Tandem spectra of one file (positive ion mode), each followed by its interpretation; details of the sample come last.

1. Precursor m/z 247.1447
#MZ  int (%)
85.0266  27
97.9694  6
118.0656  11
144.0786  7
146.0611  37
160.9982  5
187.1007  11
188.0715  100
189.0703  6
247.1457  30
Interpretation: Composition C14H19N2O2+; not identified further. Confidence 0.98. RT = 98 s.
Fragment ions: 247.1457: C14H19N2O2+ precursor | 188.0715: C11H10NO2+ | 146.0611: C9H8NO+ | 118.0656: C8H8N+

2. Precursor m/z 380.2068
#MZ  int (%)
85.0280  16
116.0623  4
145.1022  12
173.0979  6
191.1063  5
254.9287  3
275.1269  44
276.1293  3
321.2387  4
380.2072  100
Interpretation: Composition C20H30NO6+; not identified further. Confidence 0.94. RT = 173 s.
Fragment ions: 380.2072: C20H30NO6+ precursor | 275.1269: C16H19O4+ | 191.1063: C12H15O2+ | 145.1022: C11H13+ | 85.0280: C4H5O2+

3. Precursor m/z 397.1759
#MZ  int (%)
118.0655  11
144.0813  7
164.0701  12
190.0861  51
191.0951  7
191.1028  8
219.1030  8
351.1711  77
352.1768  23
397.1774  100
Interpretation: [M+H]+ of C22H24N2O5: Benazeprilat, O=C(O)CN1C(=O)C(NC(CCc2ccccc2)C(=O)O)CCc2ccccc21, or an isomer much like it. Class: Carboxylic acids and derivatives. Confidence 0.97. RT = 171 s.
Chance of each structure for C22H24N2O5 [M+H]+: Benazeprilat, O=C(O)CN1C(=O)C(NC(CCc2ccccc2)C(=O)O)CCc2ccccc21, p=0.97 | none of these, p=0.03
Fragment ions: 397.1774: C22H25N2O5+ precursor | 351.1711: C21H23N2O3+ | 219.1030: C13H15O3+ | 191.1028: C7H15N2O4+ | 190.0861: C11H12NO2+ | 164.0701: C9H10NO2+ | 144.0813: C10H10N+ | 118.0655: C8H8N+

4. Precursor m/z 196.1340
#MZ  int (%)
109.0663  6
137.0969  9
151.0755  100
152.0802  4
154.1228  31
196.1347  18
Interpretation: Composition C11H18NO2+; not identified further. Confidence 0.99. RT = 151 s.
Fragment ions: 196.1347: C11H18NO2+ precursor | 154.1228: C9H16NO+ | 151.0755: C9H11O2+ | 137.0969: C9H13O+

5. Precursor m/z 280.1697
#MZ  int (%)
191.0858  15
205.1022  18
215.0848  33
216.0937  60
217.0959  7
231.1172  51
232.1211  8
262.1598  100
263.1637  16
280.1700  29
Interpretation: [M+H]+ of C19H21NO: E-10-Hydroxynortriptyline, CNCCC=C1c2ccccc2CC(O)c2ccccc21, or an isomer much like it. Class: Dibenzocycloheptenes. Confidence 0.97. RT = 171 s.
Chance of each structure for C19H21NO [M+H]+: E-10-Hydroxynortriptyline, CNCCC=C1c2ccccc2CC(O)c2ccccc21, p=0.46 | none of these, p=0.54
Fragment ions: 280.1700: C19H22NO+ precursor | 262.1598: C19H20N+ | 231.1172: C18H15+ | 216.0937: C17H12+• | 205.1022: C16H13+ | 191.0858: C15H11+

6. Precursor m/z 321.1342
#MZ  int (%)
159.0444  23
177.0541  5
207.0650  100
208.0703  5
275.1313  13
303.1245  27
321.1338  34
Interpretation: C17H20O6, [M+H]+: mycophenolic acid or an isomer (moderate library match). COc1c(C)c2c(c(O)c1CC=C(C)CCC(=O)O)C(=O)OC2. Class: Isocoumarans. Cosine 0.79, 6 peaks. RT = 201 s.
Fragment ions: 321.1338: C17H21O6+ precursor | 303.1245: C17H19O5+ | 207.0650: C11H11O4+ | 177.0541: C10H9O3+ | 159.0444: C10H7O2+

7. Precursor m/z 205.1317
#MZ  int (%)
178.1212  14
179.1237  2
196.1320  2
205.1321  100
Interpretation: Composition C10H18N2NaO+; not identified further. Confidence 0.94. RT = 187 s.
Fragment ions: 205.1321: C10H18N2NaO+ precursor | 178.1212: C9H17NNaO+

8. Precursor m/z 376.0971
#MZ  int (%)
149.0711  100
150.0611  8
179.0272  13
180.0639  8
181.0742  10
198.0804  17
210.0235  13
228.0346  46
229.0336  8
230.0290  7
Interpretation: C17H17N3O5S, [M+H]+: COc1ccc2[nH]c(S(=O)Cc3ncc(C(=O)O)c(OC)c3C)nc2c1 or an isomer (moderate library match). RT = 144 s.
Fragment ions: 228.0346: C12H8N2OS+• | 179.0272: C8H7N2OS+ | 149.0711: C8H9N2O+

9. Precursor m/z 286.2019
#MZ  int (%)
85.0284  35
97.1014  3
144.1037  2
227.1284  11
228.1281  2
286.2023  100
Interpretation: Composition C15H28NO4+; not identified further. Class: Fatty Acyls. Confidence 1.00. RT = 185 s.
Fragment ions: 286.2023: C15H28NO4+ precursor | 227.1284: C12H19O4+ | 97.1014: C7H13+ | 85.0284: C4H5O2+

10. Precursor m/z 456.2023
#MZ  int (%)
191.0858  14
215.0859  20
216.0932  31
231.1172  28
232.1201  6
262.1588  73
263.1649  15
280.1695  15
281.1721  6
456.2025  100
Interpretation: Likely formula C25H29NO7 ([M+H]+, ion C25H30NO7+). Class: Organooxygen compounds. Confidence 0.99. RT = 159 s.
Chance of each structure for C25H29NO7 [M+H]+: CNCCC=C1c2ccccc2CC(OC2OC(C(=O)O)C(O)C(O)C2O)c2ccccc21, p=0.61 | CN(CCC=C1c2ccccc2CC(O)c2ccccc21)C1OC(C(=O)O)C(O)C(O)C1O, p=0.14 | none of these, p=0.25
Fragment ions: 456.2025: C25H30NO7+ precursor | 280.1695: C19H22NO+ | 262.1588: C19H20N+ | 231.1172: C18H15+ | 216.0932: C17H12+• | 215.0859: C17H11+ | 191.0858: C15H11+

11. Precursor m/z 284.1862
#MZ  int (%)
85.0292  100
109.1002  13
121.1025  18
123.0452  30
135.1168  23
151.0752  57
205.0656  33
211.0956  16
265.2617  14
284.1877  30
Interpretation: Composition C15H26NO4+; not identified further. Confidence 0.95. RT = 152 s.
Fragment ions: 284.1877: C15H26NO4+ precursor | 151.0752: C9H11O2+ | 135.1168: C10H15+ | 123.0452: C7H7O2+ | 85.0292: C4H5O2+

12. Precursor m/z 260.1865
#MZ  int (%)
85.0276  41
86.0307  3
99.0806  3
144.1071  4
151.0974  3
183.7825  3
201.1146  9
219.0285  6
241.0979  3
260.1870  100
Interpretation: Composition C13H26NO4+; not identified further. Confidence 0.93. RT = 142 s.
Fragment ions: 260.1870: C13H26NO4+ precursor | 151.0974: C6H15O4+ | 99.0806: C6H11O+ | 85.0276: C4H5O2+

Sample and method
Sample origin: Homo sapiens
MS platform: maXis 4G
Preparation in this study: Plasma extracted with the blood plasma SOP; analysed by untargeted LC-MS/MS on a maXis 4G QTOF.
Clinical group: liver cirrhosis
Material: blood plasma
Dataset: Nobel twin study blood plasma
